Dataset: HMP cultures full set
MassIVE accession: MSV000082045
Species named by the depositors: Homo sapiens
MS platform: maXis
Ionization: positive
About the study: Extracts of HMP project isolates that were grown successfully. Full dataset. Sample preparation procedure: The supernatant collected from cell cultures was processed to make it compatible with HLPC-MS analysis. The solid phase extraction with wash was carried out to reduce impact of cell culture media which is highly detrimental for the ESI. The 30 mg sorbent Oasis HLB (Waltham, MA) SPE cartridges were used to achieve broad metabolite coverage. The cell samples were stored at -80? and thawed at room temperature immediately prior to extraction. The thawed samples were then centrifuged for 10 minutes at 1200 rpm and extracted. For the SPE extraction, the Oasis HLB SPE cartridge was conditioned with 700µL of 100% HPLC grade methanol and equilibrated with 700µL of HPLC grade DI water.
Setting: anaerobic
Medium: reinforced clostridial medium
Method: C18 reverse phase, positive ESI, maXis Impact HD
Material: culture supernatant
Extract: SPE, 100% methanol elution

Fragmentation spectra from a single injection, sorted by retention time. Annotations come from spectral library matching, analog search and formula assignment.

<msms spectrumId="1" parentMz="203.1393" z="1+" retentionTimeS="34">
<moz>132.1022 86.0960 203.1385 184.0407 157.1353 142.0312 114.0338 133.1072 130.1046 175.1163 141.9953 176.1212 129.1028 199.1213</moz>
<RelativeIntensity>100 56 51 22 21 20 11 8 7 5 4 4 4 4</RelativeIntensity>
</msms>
C9H19N2O3+; most likely C9H18N2O3 as [M+H]+. No structure assigned. Class: Carboxylic acids and derivatives. (p = 0.97).
Candidates for C9H18N2O3 [M+H]+, with the chance of each: 30% Ala-Ile, CCC(C)C(NC(=O)C(C)N)C(=O)O; 30% Ala-Leu, CC(C)CC(NC(=O)C(C)N)C(=O)O; 40% something else
Assigned peaks: 86.0960 C5H12N+; 132.1022 C6H14NO2+; 203.1385 C9H19N2O3+ (precursor)

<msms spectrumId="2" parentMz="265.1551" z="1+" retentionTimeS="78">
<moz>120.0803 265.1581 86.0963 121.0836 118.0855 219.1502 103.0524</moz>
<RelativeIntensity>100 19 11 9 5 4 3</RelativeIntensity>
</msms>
Neutral formula C14H20N2O3 ([M+H]+); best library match Phenylalanylvaline, SMILES CC(C)C(NC(=O)C(N)Cc1ccccc1)C(=O)O. Class: Carboxylic acids and derivatives.
Assigned peaks: 86.0963 C5H12N+; 118.0855 C5H12NO2+ (piece *NC(C(=O)O)C(C)C); 120.0803 C8H10N+ phenylalanine immonium

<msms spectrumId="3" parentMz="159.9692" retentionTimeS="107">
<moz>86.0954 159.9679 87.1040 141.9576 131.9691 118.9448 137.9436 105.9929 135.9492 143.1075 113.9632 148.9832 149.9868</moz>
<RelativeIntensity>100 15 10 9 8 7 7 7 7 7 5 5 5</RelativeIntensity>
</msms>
Unassigned.

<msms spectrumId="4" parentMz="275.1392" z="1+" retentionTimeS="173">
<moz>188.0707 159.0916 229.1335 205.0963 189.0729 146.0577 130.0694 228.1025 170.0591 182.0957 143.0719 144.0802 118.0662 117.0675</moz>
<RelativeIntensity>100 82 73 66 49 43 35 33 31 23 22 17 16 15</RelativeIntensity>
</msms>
C15H19N2O3+; most likely C15H18N2O3 as [M+H]+. No structure assigned. Class: Carboxylic acids and derivatives. (p = 0.92).
Candidates for C15H18N2O3 [M+H]+, with the chance of each: 7% 3-(1H-indol-3-yl)-2-(2-methylpropanamido)propanoic acid, CC(C)C(=O)NC(Cc1c[nH]c2ccccc12)C(=O)O; 5% C4:0 N-Acyl Tryptophan, CCCC(=O)NC(Cc1c[nH]c2ccccc12)C(=O)O (in silico); 88% something else
Assigned peaks: 144.0802 C10H10N+; 159.0916 C10H11N2+; 170.0591 C11H8NO+; 182.0957 C13H12N+; 188.0707 C11H10NO2+; 205.0963 C11H13N2O2+; 228.1025 C14H14NO2+; 229.1335 C14H17N2O+

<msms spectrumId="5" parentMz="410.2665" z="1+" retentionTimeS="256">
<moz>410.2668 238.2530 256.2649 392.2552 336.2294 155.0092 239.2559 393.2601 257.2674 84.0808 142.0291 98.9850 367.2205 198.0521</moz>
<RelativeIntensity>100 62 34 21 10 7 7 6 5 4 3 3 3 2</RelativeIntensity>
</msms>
Lipid LPE O-14:1 (C19H40NO6P, [M+H]+); chains and positions are not fixed. (p = 0.92).
Assigned peaks: 84.0808 C5H10N+; 98.9850 H4O4P+; 238.2530 C16H32N+; 336.2294 C16H35NO4P+; 392.2552 C19H39NO5P+; 410.2668 C19H41NO6P+ (precursor)

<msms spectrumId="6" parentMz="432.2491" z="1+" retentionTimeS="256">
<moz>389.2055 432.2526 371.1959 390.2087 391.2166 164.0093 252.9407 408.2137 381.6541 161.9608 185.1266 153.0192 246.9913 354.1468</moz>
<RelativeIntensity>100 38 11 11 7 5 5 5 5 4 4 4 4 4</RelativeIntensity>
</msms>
The ion is C19H40NNaO6P+. (p = 0.98).
Assigned peaks: 371.1959 C17H33NaO5P+; 389.2055 C17H35NaO6P+; 432.2526 C19H40NNaO6P+ (precursor)

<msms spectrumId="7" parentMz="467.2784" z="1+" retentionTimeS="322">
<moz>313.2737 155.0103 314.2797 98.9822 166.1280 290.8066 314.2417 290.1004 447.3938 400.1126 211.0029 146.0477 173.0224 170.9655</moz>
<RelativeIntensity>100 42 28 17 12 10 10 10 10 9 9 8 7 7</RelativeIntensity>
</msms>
The ion is C22H44O8P+. Class: Glycerophospholipids. (p = 0.91).
Assigned peaks: 155.0103 C3H8O5P+; 313.2737 C19H37O3+

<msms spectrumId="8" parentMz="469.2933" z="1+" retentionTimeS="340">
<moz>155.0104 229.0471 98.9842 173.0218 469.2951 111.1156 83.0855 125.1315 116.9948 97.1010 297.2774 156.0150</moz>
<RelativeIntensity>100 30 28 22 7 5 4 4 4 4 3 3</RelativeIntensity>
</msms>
Lipid LPG O-16:1 (C22H45O8P, [M+H]+); chains and positions are not fixed. (p = 0.92).
Assigned peaks: 83.0855 C6H11+; 98.9842 H4O4P+; 155.0104 C3H8O5P+; 173.0218 C3H10O6P+; 229.0471 C6H14O7P+; 469.2951 C22H46O8P+ (precursor)
